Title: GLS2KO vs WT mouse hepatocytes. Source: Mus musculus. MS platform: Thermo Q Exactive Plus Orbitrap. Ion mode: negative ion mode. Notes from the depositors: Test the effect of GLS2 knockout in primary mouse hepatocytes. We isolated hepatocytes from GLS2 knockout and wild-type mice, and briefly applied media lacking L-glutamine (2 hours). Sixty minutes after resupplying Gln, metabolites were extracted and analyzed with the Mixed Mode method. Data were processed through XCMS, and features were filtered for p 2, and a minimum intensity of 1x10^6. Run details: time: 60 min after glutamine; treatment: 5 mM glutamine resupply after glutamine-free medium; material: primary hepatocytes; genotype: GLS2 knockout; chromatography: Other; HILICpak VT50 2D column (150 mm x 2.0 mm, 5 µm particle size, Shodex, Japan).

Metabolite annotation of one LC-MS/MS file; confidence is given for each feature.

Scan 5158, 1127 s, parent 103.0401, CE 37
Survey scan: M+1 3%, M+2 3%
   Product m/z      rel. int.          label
        57.034              5 C3H5O- loss of CH2O2
        59.014            100 C2H3O2- loss of C2H4O
        70.062              3
       103.040             12 C4H7O3- precursor
Interpretation: Ion formula C4H7O3-; adduct and structure open.

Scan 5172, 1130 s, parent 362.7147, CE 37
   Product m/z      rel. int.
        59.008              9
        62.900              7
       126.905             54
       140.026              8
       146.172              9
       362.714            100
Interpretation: No confident match or formula.

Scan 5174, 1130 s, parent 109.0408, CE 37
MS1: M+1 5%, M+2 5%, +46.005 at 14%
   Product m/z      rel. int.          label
        52.986             16
        58.049             16
        67.030            100 C3H3N2- loss of C2H2O
        90.878             14
       109.041             35 C5H5N2O- precursor
Interpretation: C5H5N2O-; most likely C5H6N2O as [M-H]-. No structure assigned.
Possible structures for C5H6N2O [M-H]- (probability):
1-Acetylimidazole, CC(=O)n1ccnc1 (0.34)
1-imidazol-1-ylethenol, C=C(O)n1ccnc1 (0.04)
none of these (0.62)

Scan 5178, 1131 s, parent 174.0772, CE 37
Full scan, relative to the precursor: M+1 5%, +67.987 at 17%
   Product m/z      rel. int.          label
        75.009              4 C2H3O3- loss of C5H9NO
       102.056            100 C4H8NO2- loss of C3H4O2
       116.072              3
       174.078              3 C7H12NO4- precursor
Interpretation: C7H12NO4-; most likely C7H13NO4 as [M-H]-. No structure assigned. Class: Carboxylic acids and derivatives.

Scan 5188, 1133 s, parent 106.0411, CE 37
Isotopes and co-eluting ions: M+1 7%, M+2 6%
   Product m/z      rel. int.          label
        64.086              3
        64.889              3
        65.014             18 C3HN2- loss of C2H3N
        79.030              6 C4H3N2- loss of HCN
       106.041            100 C5H4N3- precursor
Interpretation: C5H4N3-; most likely C5H5N3 as [M-H]-. No structure assigned.
Possible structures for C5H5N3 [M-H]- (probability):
5H-imidazo[1,2-b]pyrazole, c1cn2[nH]ccc2n1 (0.21)
5-methyl-1H-pyrazole-3-carbonitrile, Cc1cc(C#N)n[nH]1 (0.04)
none of these (0.75)

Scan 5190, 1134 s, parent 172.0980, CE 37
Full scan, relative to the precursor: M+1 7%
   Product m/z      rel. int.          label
        57.034              4       C3H5O-
        84.082             31 C5H10N- loss of C3H4O3
        85.029             97 C4H5O2- loss of C4H9NO
        86.061             17 C4H8NO- loss of C4H6O2
       125.093              3
       130.087              5 C6H12NO2- loss of C2H2O
       154.087              3
       172.098            100 C8H14NO3- precursor
Interpretation: C8H14NO3-; most likely C8H15NO3 as [M-H]-. No structure assigned.
Possible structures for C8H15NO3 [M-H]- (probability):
CC(C)(C(=O)O)N1CCOCC1 (0.33)
none of these (0.67)

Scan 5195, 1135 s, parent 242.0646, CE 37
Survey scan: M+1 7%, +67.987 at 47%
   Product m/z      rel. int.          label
       102.056            100     C4H8NO2-
       130.087              6    C6H12NO2-
       170.043             21 C5H9NNaO4- loss of C3H4O2
       174.077             28 C7H12NO4- loss of CHNaO2
Interpretation: C8H13NNaO6-; most likely C7H13NO4 as [M-H+HCOONa]-. No structure assigned. Class: Carboxylic acids and derivatives. Another ion of the same compound would help confirm this.

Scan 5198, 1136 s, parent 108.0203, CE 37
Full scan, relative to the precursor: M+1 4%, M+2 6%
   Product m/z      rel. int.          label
        56.980             16
        65.014             30 C3HN2- loss of HNCO
        66.035             26
        90.010            100 C4N3- loss of H2O
       108.020             33 C4H2N3O- precursor
Interpretation: C4H2N3O-; most likely C4H3N3O as [M-H]-. No structure assigned.
Possible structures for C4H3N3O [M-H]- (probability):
2-[amino(hydroxy)methylidene]propanedinitrile, N#CC(C#N)=C(N)O (0.20)
N#CCC(C#N)=NO (in silico) (0.11)
2-[(hydroxyamino)methylidene]propanedinitrile, N#CC(C#N)=CNO (0.07)
none of these (0.62)

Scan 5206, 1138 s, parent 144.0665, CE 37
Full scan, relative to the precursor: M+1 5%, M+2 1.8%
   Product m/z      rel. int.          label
        58.030             95 C2H4NO- loss of C4H6O2
       102.056            100 C4H8NO2- loss of C2H2O
       117.020             26
Interpretation: C6H10NO3-; most likely C6H11NO3 as [M-H]-. No structure assigned. Class: Carboxylic acids and derivatives.
Possible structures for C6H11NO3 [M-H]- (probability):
4-acetamidobutanoate, CC(=O)NCCCC(=O)O (0.31)
3-acetamidobutanoic acid, CC(=O)NC(C)CC(=O)O (0.12)
2-acetamidobutanoic acid, CCC(NC(C)=O)C(=O)O (0.06)
none of these (0.51)

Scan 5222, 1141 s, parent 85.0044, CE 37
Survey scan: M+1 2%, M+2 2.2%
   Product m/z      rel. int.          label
        57.993              6 CNO2- loss of HCN
        71.922              2
        71.926              1
        72.877              1
        85.004            100 C2HN2O2- precursor
Interpretation: C2HN2O2-; most likely C2H2N2O2 as [M-H]-. No structure assigned.

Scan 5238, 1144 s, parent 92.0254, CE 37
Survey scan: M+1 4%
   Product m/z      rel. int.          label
        65.014            100 C3HN2- loss of HCN
        92.026             19 C4H2N3- precursor
Interpretation: C4H2N3-; most likely C4H3N3 as [M-H]-. No structure assigned. Class: Organonitrogen compounds.
Possible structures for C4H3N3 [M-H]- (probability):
2-(aminomethylidene)propanedinitrile, N#CC(C#N)=CN (0.29)
2-aminobut-2-enedinitrile, N#CC=C(N)C#N (0.05)
1H-pyrazole-4-carbonitrile, N#Cc1cn[nH]c1 (0.04)
none of these (0.62)

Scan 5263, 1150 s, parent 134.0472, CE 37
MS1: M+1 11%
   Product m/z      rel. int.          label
        61.934              3
        92.026              6 C4H2N3- loss of CH2N2
       107.036             29 C4H3N4- loss of HCN
       134.047            100 C5H4N5- precursor
Interpretation: Ion formula C5H4N5-; adduct and structure open.
